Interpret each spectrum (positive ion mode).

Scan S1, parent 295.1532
89.0595,999 [C4H9O2+] 101.0959,138 [C6H13O+ (loss of C10H10O4)] 107.0852,106 [C8H11+ (loss of C8H12O5)] 109.0645,98 [C7H9O+ (loss of C9H14O4)] 133.0856,300 145.1218,125 [C8H17O2+ (loss of C8H6O3)] 159.1165,153 171.1164,215 [C13H15+ (loss of C3H8O5)] 217.1218,145 [C14H17O2+ (loss of C2H6O3)] 231.1375,268 [C15H19O2+ (loss of CH2O2 + H2O)] 249.1477,105 [C15H21O3+ (loss of CH2O2)] 259.1324,150 [C16H19O3+ (loss of 2 H2O)] 277.1428,226 [C16H21O4+ (loss of H2O)] 295.1529,251 [C16H23O5+ precursor]
Assignment: Ion C16H23O5+, likely [M+H]+ of C16H22O5; structure open. Confidence 0.94. Elutes at 5.8 min.

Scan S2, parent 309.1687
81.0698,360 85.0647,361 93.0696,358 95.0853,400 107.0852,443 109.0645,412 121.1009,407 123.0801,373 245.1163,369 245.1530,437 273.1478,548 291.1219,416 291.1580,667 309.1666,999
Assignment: Unknown. Elutes at 5.8 min.

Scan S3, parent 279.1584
145.0856,232 159.1166,202 187.1113,218 [C13H15O+ (loss of C3H8O3)] 201.1269,218 [C14H17O+ (loss of C2H6O3)] 215.1065,269 [C14H15O2+ (loss of C2H8O2)] 215.1423,251 [C15H19O+ (loss of CH2O2 + H2O)] 219.1375,584 [C14H19O2+ (loss of C2H4O2)] 233.1166,305 [C14H17O3+ (loss of C2H6O)] 233.1530,281 [C15H21O2+ (loss of CH2O2)] 243.1011,227 243.1375,249 [C16H19O2+ (loss of 2 H2O)] 261.1118,468 261.1479,678 [C16H21O3+ (loss of H2O)] 279.1582,999 [C16H23O4+ precursor]
Assignment: Ion formula C16H23O4+; adduct and structure open. Confidence 1.00. Elutes at 5.8 min.

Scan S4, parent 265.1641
87.0439,350 [C4H7O2+ (loss of C8H18O4)] 89.0595,645 [C4H9O2+ (loss of C8H16O4)] 101.0958,115 [C6H13O+ (loss of C6H12O5)] 103.0387,999 [C4H7O3+ (loss of C8H18O3)] 103.0750,368 [C5H11O2+ (loss of C7H14O4)] 145.1219,245 [C8H17O2+ (loss of C4H8O4)] 147.1011,348 [C7H15O3+ (loss of C5H10O3)] 159.1163,69 163.0962,285 [C7H15O4+ (loss of C5H10O2)] 189.0905,68 201.1268,112 219.1375,81 229.1218,101 247.1315,153
Assignment: Ion C12H25O6+, likely [M+H]+ of C12H24O6; structure open. Confidence 0.99. Elutes at 5.8 min.
Chance of each structure for C12H24O6 [M+H]+: 2-[2-[2-(2-butoxyethoxy)ethoxy]ethoxy]acetic acid, CCCCOCCOCCOCCOCC(=O)O, p=0.18; not listed, p=0.82

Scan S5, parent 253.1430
107.0853,280 [C8H11+ (loss of C6H10O4)] 119.0852,265 [C9H11+ (loss of C5H10O4)] 125.0958,295 133.1008,310 147.1164,300 175.1114,359 [C12H15O+ (loss of C2H6O3)] 189.1269,416 [C13H17O+ (loss of CH2O2 + H2O)] 193.1217,352 [C12H17O2+ (loss of C2H4O2)] 207.1374,590 [C13H19O2+ (loss of CH2O2)] 217.1221,534 [C14H17O2+ (loss of 2 H2O)] 217.1578,338 235.1323,999 [C14H19O3+ (loss of H2O)] 235.1684,410 253.1426,734 [C14H21O4+ precursor]
Assignment: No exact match. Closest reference: artemisinin, CC1CCC2C(C)C(=O)OC3OC4(C)CCC1C32OO4 ([M+H-H2O]+ 265.1434), shifted by -12.0000 (-C). That gives C14H21O4+. Treat the relationship as a lead only. Elutes at 5.8 min.

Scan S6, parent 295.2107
83.0855,46 [C6H11+] 89.0595,999 [C4H9O2+] 101.0959,118 [C6H13O+ (loss of C8H18O5)] 133.0856,251 145.1219,91 [C8H17O2+ (loss of C6H14O4)]
Assignment: Ion formula C14H31O6+; adduct and structure open. Confidence 1.00. Elutes at 5.8 min.

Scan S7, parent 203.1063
91.0540,218 [C7H7+ (loss of C6H8O2)] 105.0697,536 [C8H9+ (loss of C5H6O2)] 107.0853,147 [C8H11+ (loss of C5H4O2)] 117.0696,290 [C9H9+ (loss of C4H6O2)] 119.0853,627 [C9H11+ (loss of C4H4O2)] 128.0617,224 [C10H8+•] 129.0695,655 [C10H9+ (loss of C3H6O2)] 131.0852,599 [C10H11+ (loss of C3H4O2)] 142.0774,436 [C11H10+•] 143.0852,147 [C11H11+ (loss of C2H4O2)] 144.0930,999 [C11H12+•] 157.1009,421 [C12H13+ (loss of CH2O2)] 159.1165,301 203.1055,189 [C13H15O2+ precursor]
Assignment: Ion formula C13H15O2+; adduct and structure open. Confidence 1.00. Elutes at 5.9 min.

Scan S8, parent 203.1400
91.0540,218 [C7H7+ (loss of C7H12O)] 105.0696,537 [C8H9+ (loss of C6H10O)] 107.0852,137 [C8H11+ (loss of C6H8O)] 117.0695,285 [C9H9+ (loss of C5H10O)] 119.0852,614 [C9H11+ (loss of C5H8O)] 128.0617,222 [C10H8+•] 129.0695,620 [C10H9+ (loss of C4H10O)] 131.0852,603 [C10H11+ (loss of C4H8O)] 142.0774,435 [C11H10+•] 143.0852,155 [C11H11+ (loss of C3H8O)] 144.0930,999 [C11H12+•] 157.1009,401 [C12H13+ (loss of C2H6O)] 159.1165,317 203.1424,375 [C14H19O+ precursor]
Assignment: Ion formula C14H19O+; adduct and structure open. Confidence 0.92. Elutes at 5.9 min.

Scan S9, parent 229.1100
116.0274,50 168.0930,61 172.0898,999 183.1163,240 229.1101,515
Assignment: Unknown. Elutes at 6.0 min.

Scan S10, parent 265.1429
131.0851,137 [C10H11+ (loss of C5H10O4)] 145.1009,147 157.1008,144 [C12H13+ (loss of C3H8O4)] 159.1165,263 173.1321,203 [C13H17+ (loss of C2H4O4)] 183.1164,774 [C14H15+ (loss of CH6O4)] 187.1112,211 [C13H15O+ (loss of C2H6O3)] 201.1268,587 [C14H17O+ (loss of CH2O2 + H2O)] 205.1217,141 [C13H17O2+ (loss of C2H4O2)] 211.1112,175 [C15H15O+ (loss of 3 H2O)] 219.1375,225 [C14H19O2+ (loss of CH2O2)] 229.1218,999 [C15H17O2+ (loss of 2 H2O)] 247.1321,544 [C15H19O3+ (loss of H2O)] 265.1424,529 [C15H21O4+ precursor]
Assignment: Ion formula C15H21O4+; adduct and structure open. Confidence 1.00. Elutes at 6.0 min.

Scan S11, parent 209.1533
93.0697,235 [C7H9+ (loss of C6H12O2)] 95.0853,293 [C7H11+ (loss of C6H10O2)] 107.0853,465 [C8H11+ (loss of C5H10O2)] 109.1010,234 [C8H13+ (loss of C5H8O2)] 121.1009,402 133.1008,238 149.0958,338 [C10H13O+ (loss of C3H8O)] 149.1321,229 [C11H17+ (loss of C2H4O2)] 151.1114,876 [C10H15O+ (loss of C3H6O)] 163.1114,302 [C11H15O+ (loss of C2H6O)] 173.1320,298 [C13H17+ (loss of 2 H2O)] 191.1062,293 191.1425,999 [C13H19O+ (loss of H2O)] 209.1527,413 [C13H21O2+ precursor]
Assignment: Ion formula C13H21O2+; adduct and structure open. Confidence 1.00. Elutes at 6.0 min.

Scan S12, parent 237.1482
107.0853,117 [C8H11+ (loss of C6H10O3)] 109.0646,96 [C7H9O+ (loss of C7H12O2)] 121.1009,105 131.0852,97 [C10H11+ (loss of C4H10O3)] 133.1008,118 135.0801,98 [C9H11O+ (loss of C5H10O2)] 145.1008,96 159.1165,355 163.0751,104 [C10H11O2+ (loss of C4H10O)] 177.1269,153 [C12H17O+ (loss of C2H4O2)] 181.0855,150 191.1062,96 [C12H15O2+ (loss of C2H6O)] 219.1374,223 [C14H19O2+ (loss of H2O)] 237.1481,999 [C14H21O3+ precursor]
Assignment: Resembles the [M+H]+ spectrum of parthenolide (C=C1C(=O)OC2C1CCC(C)=CCCC1(C)OC21, m/z 249.1485); the precursor differs by -C. Formula C14H20O3, [M+H]+. The scaffold is a hypothesis. Elutes at 6.0 min.

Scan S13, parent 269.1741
107.0853,466 [C8H11+ (loss of C7H14O4)] 121.1009,453 123.0801,463 [C8H11O+ (loss of C7H14O3)] 133.1008,388 145.1008,478 159.1165,435 163.1113,439 [C11H15O+ (loss of C4H10O3)] 183.1012,638 [C10H15O3+ (loss of C5H10O)] 191.1062,440 [C12H15O2+ (loss of C3H10O2)] 205.1219,576 [C13H17O2+ (loss of C2H8O2)] 205.1582,492 [C14H21O+ (loss of CH2O2 + H2O)] 233.1530,999 [C15H21O2+ (loss of 2 H2O)] 251.1272,438 251.1635,823 [C15H23O3+ (loss of H2O)]
Assignment: Ion formula C15H25O4+; adduct and structure open. Confidence 0.99. Elutes at 6.1 min.

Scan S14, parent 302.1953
87.0439,167 [C4H7O2+] 91.0540,999 [C7H7+] 95.0853,128 [C7H11+] 139.0751,212 [C8H11O2+ (loss of C7H17NO3)] 155.1063,350 [C9H15O2+ (loss of C6H13NO3)] 203.1424,219 [C14H19O+ (loss of CH9NO4)] 207.1374,136 [C13H19O2+ (loss of C2H9NO3)] 221.1532,370 [C14H21O2+ (loss of CH7NO3)] 231.1375,254 [C15H19O2+ (loss of H9NO3)] 249.1479,561 [C15H21O3+ (loss of 2 H2O + NH3)] 267.1227,145 267.1585,673 [C15H23O4+ (loss of H2O + NH3)] 284.1286,125 285.1689,289 [C15H25O5+ (loss of NH3)]
Assignment: Ion C15H28NO5+, likely [M+NH4]+ of C15H24O5; structure open. Confidence 1.00. Elutes at 6.1 min.
Chance of each structure for C15H24O5 [M+NH4]+: Dihydroartemisinin, CC1CCC2C(C)C(O)OC3OC4(C)CCC1C32OO4, p=0.12; not listed, p=0.88

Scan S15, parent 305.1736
81.0698,173 [C6H9+] 95.0853,168 [C7H11+] 107.0852,210 [C8H11+ (loss of C10H14O4)] 119.0852,173 [C9H11+ (loss of C9H14O4)] 121.1009,163 137.0593,234 [C8H9O2+ (loss of C10H16O2)] 159.1165,166 245.1527,180 [C16H21O2+ (loss of C2H4O2)] 247.1321,280 [C15H19O3+ (loss of C3H6O)] 259.1698,202 [C17H23O2+ (loss of CH2O2)] 269.1537,242 [C18H21O2+ (loss of 2 H2O)] 287.1270,208 287.1632,441 [C18H23O3+ (loss of H2O)] 305.1729,999 [C18H25O4+ precursor]
Assignment: Ion formula C18H25O4+; adduct and structure open. Confidence 0.98. Elutes at 6.1 min.

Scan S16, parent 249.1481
119.0853,286 [C9H11+ (loss of C6H10O3)] 145.1008,430 157.1010,346 [C12H13+ (loss of C3H8O3)] 165.0656,518 171.1165,253 [C13H15+ (loss of C2H6O3)] 173.0956,239 [C12H13O+ (loss of C3H8O2)] 175.1113,394 [C12H15O+ (loss of C3H6O2)] 185.1320,623 [C14H17+ (loss of CH2O2 + H2O)] 189.1269,420 [C13H17O+ (loss of C2H4O2)] 203.1426,561 [C14H19O+ (loss of CH2O2)] 213.1269,272 [C15H17O+ (loss of 2 H2O)] 231.1015,253 231.1377,886 [C15H19O2+ (loss of H2O)] 249.1485,999 [C15H21O3+ precursor]
Assignment: Ion formula C15H21O3+; adduct and structure open. Confidence 1.00. Elutes at 6.1 min.

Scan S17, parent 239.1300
95.0853,329 [C7H11+ (loss of C6H8O4)] 107.0853,299 [C8H11+ (loss of C5H8O4)] 119.0853,380 [C9H11+ (loss of C4H8O4)] 133.1008,479 137.0957,310 [C9H13O+ (loss of C4H6O3)] 147.1164,319 161.0957,430 [C11H13O+ (loss of C2H6O3)] 175.1114,419 [C12H15O+ (loss of CH2O2 + H2O)] 179.1062,591 [C11H15O2+ (loss of C2H4O2)] 193.1219,660 [C12H17O2+ (loss of CH2O2)] 203.1060,358 [C13H15O2+ (loss of 2 H2O)] 221.1170,999 [C13H17O3+ (loss of H2O)] 221.1525,428 239.1266,711 [C13H19O4+ precursor]
Assignment: Ion formula C13H19O4+; adduct and structure open. Confidence 0.91. Elutes at 6.2 min.

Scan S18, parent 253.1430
107.0854,539 [C8H11+ (loss of C6H10O4)] 119.0853,583 [C9H11+ (loss of C5H10O4)] 121.1009,428 133.1008,544 147.1166,576 175.1115,590 [C12H15O+ (loss of C2H6O3)] 189.1270,608 [C13H17O+ (loss of CH2O2 + H2O)] 193.1218,434 [C12H17O2+ (loss of C2H4O2)] 207.1373,628 [C13H19O2+ (loss of CH2O2)] 217.1225,542 [C14H17O2+ (loss of 2 H2O)] 217.1581,428 235.1324,999 [C14H19O3+ (loss of H2O)] 235.1688,746 253.1431,674 [C14H21O4+ precursor]
Assignment: Ion formula C14H21O4+; adduct and structure open. Confidence 1.00. Elutes at 6.2 min.

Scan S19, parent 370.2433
87.0440,133 [C4H7O2+] 89.0596,599 [C4H9O2+] 101.0959,164 [C6H13O+] 103.0387,999 [C4H7O3+] 103.0751,297 [C5H11O2+] 133.0856,96 145.1219,350 [C8H17O2+] 147.0648,99 [C6H11O4+] 147.1012,314 [C7H15O3+] 189.1480,85 [C10H21O3+ (loss of C6H15NO5)] 317.1737,108 335.1473,149 335.1845,103 353.2157,148 [C16H33O8+ (loss of NH3)]
Assignment: Ion C16H36NO8+, likely [M+NH4]+ of C16H32O8; structure open. Confidence 0.96. Elutes at 6.2 min.
Chance of each structure for C16H32O8 [M+NH4]+: CCCCOCCOCCOCCOCCOCCOCC(=O)O, p=0.43; not listed, p=0.57

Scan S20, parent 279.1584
107.0854,212 [C8H11+ (loss of C8H12O4)] 131.0854,184 [C10H11+ (loss of C6H12O4)] 145.1008,216 159.1167,217 173.1321,195 [C13H17+ (loss of C3H6O4)] 189.0905,999 [C12H13O2+ (loss of C4H10O2)] 215.1425,245 [C15H19O+ (loss of CH2O2 + H2O)] 219.1376,220 [C14H19O2+ (loss of C2H4O2)] 233.1169,182 [C14H17O3+ (loss of C2H6O)] 233.1532,349 [C15H21O2+ (loss of CH2O2)] 243.1375,286 [C16H19O2+ (loss of 2 H2O)] 261.1118,231 261.1479,510 [C16H21O3+ (loss of H2O)] 279.1580,556 [C16H23O4+ precursor]
Assignment: Ion formula C16H23O4+; adduct and structure open. Confidence 1.00. Elutes at 6.2 min.

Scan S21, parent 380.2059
107.0489,670 [C7H7O+] 121.0644,155 [C8H9O+] 139.0750,320 [C8H11O2+] 161.0958,156 [C11H13O+] 193.1218,191 [C12H17O2+ (loss of C8H13NO4)] 271.1685,139 [C18H23O2+ (loss of C2H7NO4)] 281.1525,135 [C19H21O2+ (loss of CH9NO4)] 287.1631,377 [C18H23O3+ (loss of C2H7NO3)] 299.1630,999 [C19H23O3+ (loss of CH7NO3)] 315.1580,148 [C19H23O4+ (loss of CH7NO2)] 327.1580,246 [C20H23O4+ (loss of 2 H2O + NH3)] 333.1686,265 [C19H25O5+ (loss of CH5NO)] 345.1689,516 [C20H25O5+ (loss of H2O + NH3)] 363.1798,464 [C20H27O6+ (loss of NH3)]
Assignment: Ion C20H30NO6+, likely [M+NH4]+ of C20H26O6; structure open. Confidence 0.99. Elutes at 6.2 min.

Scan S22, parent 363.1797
93.0697,286 [C7H9+] 95.0854,308 [C7H11+] 107.0489,922 [C7H7O+] 121.0644,320 [C8H9O+] 139.0749,396 [C8H11O2+] 147.0800,250 [C10H11O+] 161.0959,326 [C11H13O+] 281.1525,292 [C19H21O2+ (loss of CH6O4)] 287.1635,353 [C18H23O3+ (loss of C2H4O3)] 299.1631,999 [C19H23O3+ (loss of CH2O2 + H2O)] 317.1741,271 [C19H25O4+ (loss of CH2O2)] 327.1584,375 [C20H23O4+ (loss of 2 H2O)] 345.1692,569 [C20H25O5+ (loss of H2O)] 363.1777,767 [C20H27O6+ precursor]
Assignment: Ion formula C20H27O6+; adduct and structure open. Confidence 1.00. Elutes at 6.2 min.

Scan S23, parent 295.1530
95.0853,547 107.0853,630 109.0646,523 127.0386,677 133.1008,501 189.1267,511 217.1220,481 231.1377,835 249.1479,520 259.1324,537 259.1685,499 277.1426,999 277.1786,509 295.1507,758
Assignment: No annotation. Elutes at 6.3 min.

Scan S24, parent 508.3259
81.0698,32 [C6H9+] 93.0697,48 [C7H9+] 110.0962,556 [C7H12N+] 416.3149,57 [C26H42NO3+ (loss of C2H4O4)] 434.3257,99 [C26H44NO4+ (loss of C2H2O3)] 472.3051,138 [C28H42NO5+ (loss of 2 H2O)] 490.3151,542 [C28H44NO6+ (loss of H2O)] 508.3259,999 [C28H46NO7+ precursor]
Assignment: Ion formula C28H46NO7+; adduct and structure open. Confidence 1.00. Elutes at 6.3 min.

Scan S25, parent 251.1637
85.0647,209 [C5H9O+ (loss of C10H14O2)] 93.0697,385 [C7H9+ (loss of C8H14O3)] 107.0853,163 [C8H11+ (loss of C7H12O3)] 111.0802,370 [C7H11O+ (loss of C8H12O2)] 123.0801,240 [C8H11O+ (loss of C7H12O2)] 133.1008,401 135.0801,160 [C9H11O+ (loss of C6H12O2)] 151.1114,290 [C10H15O+ (loss of C5H8O2)] 169.1220,999 [C10H17O2+ (loss of C5H6O)] 175.1113,200 [C12H15O+ (loss of C3H8O2)] 191.1426,154 [C13H19O+ (loss of C2H4O2)] 215.1426,213 [C15H19O+ (loss of 2 H2O)] 233.1531,436 [C15H21O2+ (loss of H2O)] 251.1635,940 [C15H23O3+ precursor]
Assignment: Ion formula C15H23O3+; adduct and structure open. Confidence 1.00. Elutes at 6.4 min.

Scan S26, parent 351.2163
95.0853,600 [C7H11+] 99.0439,952 [C5H7O2+] 107.0853,586 [C8H11+] 109.0646,675 [C7H9O+] 119.0854,562 [C9H11+] 133.1008,698 135.0802,607 [C9H11O+] 153.0907,999 [C9H13O2+ (loss of C11H18O3)] 193.1217,585 [C12H17O2+ (loss of C8H14O3)] 211.1316,826 [C12H19O3+ (loss of C8H12O2)] 315.1578,607 315.1947,645 [C20H27O3+ (loss of 2 H2O)] 333.1683,787 351.2153,807 [C20H31O5+ precursor]
Assignment: Ion formula C20H31O5+; adduct and structure open. Confidence 0.99. Elutes at 6.4 min.

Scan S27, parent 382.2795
97.0646,183 [C6H9O+] 115.0751,999 [C6H11O2+] 117.0907,399 [C6H13O2+] 173.1169,68 [C9H17O3+] 175.1324,116 [C9H19O3+] 231.1584,82 347.1851,41 382.2746,46 [C18H40NO7+ precursor]
Assignment: Ion C18H40NO7+, likely [M+NH4]+ of C18H36O7; structure open. Class: Organooxygen compounds. Confidence 0.99. Elutes at 6.4 min.
Chance of each structure for C18H36O7 [M+NH4]+: CC(O)COC(C)COC(C)COC(C)COC(C)COCC1CO1 (in silico), p=0.07; CC(O)COC(C)COCC(C)OCC(C)OCC1COC(C)(C)O1, p=0.04; CC(=O)COCC(C)OCC(C)OCC(C)OCC(C)OCC(C)O (in silico), p=0.03; not listed, p=0.86

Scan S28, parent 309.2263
81.0699,167 [C6H9+] 85.0647,228 [C5H9O+] 89.0595,999 [C4H9O2+] 93.0697,154 [C7H9+] 95.0852,179 [C7H11+] 101.0959,175 [C6H13O+] 107.0853,205 [C8H11+] 109.1010,176 [C8H13+] 119.0853,169 [C9H11+ (loss of C6H22O6)] 121.1008,149 145.1218,249 [C8H17O2+ (loss of C7H16O4)] 245.1531,237 273.1477,254 291.1581,314
Assignment: Ion C15H33O6+, likely [M+H]+ of C15H32O6; structure open. Class: Organooxygen compounds. Confidence 0.94. Elutes at 6.4 min.

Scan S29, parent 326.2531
83.0854,77 [C6H11+] 89.0595,999 [C4H9O2+] 101.0959,267 [C6H13O+] 103.0751,69 [C5H11O2+] 133.0855,77 145.1219,564 [C8H17O2+ (loss of C7H19NO4)] 189.1478,132 245.1528,90 263.1627,61 273.1471,108 291.1212,79 291.1574,178 309.1678,108 309.2260,278 [C15H33O6+ (loss of NH3)]
Assignment: Ion C15H36NO6+, likely [M+NH4]+ of C15H32O6; structure open. Class: Organooxygen compounds. Confidence 0.95. Elutes at 6.4 min.
Chance of each structure for C15H32O6 [M+NH4]+: CCCCOCCOCCOCCOCCOCCCO (in silico), p=0.09; CCCCOCCOCCOCCOCCOCC(C)O (in silico), p=0.03; not listed, p=0.88

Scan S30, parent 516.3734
75.0442,520 [C3H7O2+] 89.0596,195 [C4H9O2+] 97.0646,177 [C6H9O+] 99.0802,252 [C6H11O+] 103.0752,313 [C5H11O2+] 113.0595,270 [C6H9O2+] 115.0751,681 [C6H11O2+] 117.0908,557 [C6H13O2+] 133.0856,999 173.1169,549 [C9H17O3+] 175.1324,151 [C9H19O3+] 191.1272,520 [C9H19O4+] 249.1689,258 [C12H25O5+] 499.3473,240 [C24H51O10+ (loss of NH3)]
Assignment: Ion C24H54NO10+, likely [M+NH4]+ of C24H50O10; structure open. Confidence 0.93. Elutes at 6.4 min.

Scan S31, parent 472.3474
89.0596,632 [C4H9O2+] 95.0854,92 [C7H11+] 101.0595,212 [C5H9O2+] 103.0751,999 [C5H11O2+] 107.0851,105 [C8H11+] 115.0751,185 [C6H11O2+] 117.0907,634 [C6H13O2+] 147.1012,389 [C7H15O3+] 155.1064,108 [C9H15O2+] 161.1169,351 [C8H17O3+] 175.1325,238 [C9H19O3+] 205.1428,210 [C10H21O4+] 219.1587,114 [C11H23O4+] 455.3198,137 [C22H47O9+ (loss of NH3)]
Assignment: Ion C22H50NO9+, likely [M+NH4]+ of C22H46O9; structure open. Confidence 0.97. Elutes at 6.4 min.
Chance of each structure for C22H46O9 [M+NH4]+: OCCCOCCCOCCCOCCCOCCCOCCCOCCOCCO (in silico), p=0.09; CC(CO)OCC(C)OCC(C)OCC(C)OCC(C)OCC(C)OCCOCCO (in silico), p=0.03; not listed, p=0.88

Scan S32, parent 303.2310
81.0698,239 [C6H9+] 99.0802,272 [C6H11O+] 105.0696,392 [C8H9+ (loss of C12H22O2)] 107.0853,298 [C8H11+ (loss of C12H20O2)] 119.0852,683 [C9H11+ (loss of C11H20O2)] 125.0958,976 [C8H13O+ (loss of C12H18O)] 127.1114,241 [C8H15O+ (loss of C12H16O)] 145.1008,999 157.1008,284 [C12H13+ (loss of C8H18O2)] 183.1164,255 187.1478,290 [C14H19+ (loss of C6H12O2)] 199.1475,522 [C15H19+ (loss of C5H12O2)] 285.1139,303 285.1486,302
Assignment: Ion formula C20H31O2+; adduct and structure open. Confidence 1.00. Elutes at 6.5 min.

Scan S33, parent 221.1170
81.0698,182 [C6H9+ (loss of C7H8O3)] 83.0491,138 [C5H7O+ (loss of C8H10O2)] 85.0283,384 [C4H5O2+ (loss of C9H12O)] 107.0853,168 [C8H11+ (loss of C5H6O3)] 119.0852,175 [C9H11+ (loss of C4H6O3)] 133.1008,156 135.1164,329 [C10H15+ (loss of C3H2O3)] 137.0957,263 [C9H13O+ (loss of C4H4O2)] 161.0957,999 [C11H13O+ (loss of C2H4O2)] 161.1319,125 163.0749,150 [C10H11O2+ (loss of C3H6O)] 165.0542,547 [C9H9O3+ (loss of C4H8)] 203.1061,612 [C13H15O2+ (loss of H2O)] 221.1166,301 [C13H17O3+ precursor]
Assignment: Ion formula C13H17O3+; adduct and structure open. Confidence 1.00. Elutes at 6.5 min.
